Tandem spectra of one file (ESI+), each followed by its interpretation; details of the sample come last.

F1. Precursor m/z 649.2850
{"peak_list": [[86.0974,141,"C5H12N+"],[102.0545,210,"C4H8NO2+"],[150.0572,240,"C5H9FNO3+"],[167.0810,174,"C8H11N2O2+"],[195.0763,219,"C9H11N2O3+"],[197.1269,192,"C8H16F3N2+"],[212.1016,414,"C7H13F3N3O+"],[213.0867,327,"C9H13N2O4+"],[215.1381,291,"C10H19N2O3+"],[230.1123,502,"C7H15F3N3O2+"],[240.0969,509],[241.0814,804],[243.1342,152],[258.1071,681,"C8H15F3N3O3+"],[259.0931,203],[263.1415,261,"C11H20FN2O4+"],[369.1382,604],[370.1257,591],[371.1305,144],[387.1495,1000],[388.1528,157],[392.1879,126],[482.2253,223],[483.2101,162],[500.2314,280,"C31H29F3N3+"],[631.2745,406,"C32H38F3N4O6+ (H2O lost)"],[632.2769,153],[649.2836,219,"C32H40F3N4O7+ (precursor)"]]}
Annotation?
Ion C32H40F3N4O7+; neutral C32H39F3N4O7, RDBE 14; structure open. tR 3.3 min.

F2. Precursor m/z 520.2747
{"peak_list": [[70.0657,72,"C4H8N+"],[86.0967,46,"C5H12N+"],[110.0738,25],[120.0799,471],[121.0843,43],[129.1009,49],[143.1177,323,"C7H15N2O+"],[171.1114,217],[185.0912,33],[185.1296,32],[187.1399,23],[197.1287,41,"C10H17N2O2+"],[201.1058,64],[203.1016,1000],[204.1052,130],[213.1233,31],[215.1389,28],[217.1320,85],[229.1177,29],[237.0846,25],[245.1274,80],[263.1371,41],[268.1300,28],[287.1526,34],[300.1707,27],[318.1788,27],[350.1685,154,"C12H24N5O7+"],[351.1722,51]]}
Which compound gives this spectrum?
Ion C25H38N5O7+, likely [M+H]+ of C25H37N5O7; structure open. Class: Polypeptides. tR 3.5 min.

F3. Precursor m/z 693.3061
{"peak_list": [[70.0660,37],[86.0975,13],[136.0747,140,"C6H8N4+•"],[137.0778,17],[169.1333,18],[183.1510,25],[185.0923,72,"C8H13N2O3+"],[191.0652,37],[197.1278,40,"C10H17N2O2+"],[200.1382,21],[211.1430,13],[213.0867,171,"C9H13N2O4+"],[214.0932,14],[243.1317,13],[265.1168,221],[266.1201,52],[270.1080,39],[288.1171,1000],[289.1210,160],[290.1209,26],[293.1121,477],[294.1145,71],[326.1731,23],[401.2011,191],[402.2048,36],[406.1955,46],[576.2571,13],[693.3067,47,"C31H45N6O12+ (precursor)"]]}
Which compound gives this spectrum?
Ion C31H45N6O12+, likely [M+H]+ of C31H44N6O12; structure open. Class: Polypeptides. tR 3.5 min.

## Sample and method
Source given for the study: food metagenome
MS platform: maXis
Extract: ethanol
Method: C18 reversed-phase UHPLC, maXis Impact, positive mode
Material: turkey
Data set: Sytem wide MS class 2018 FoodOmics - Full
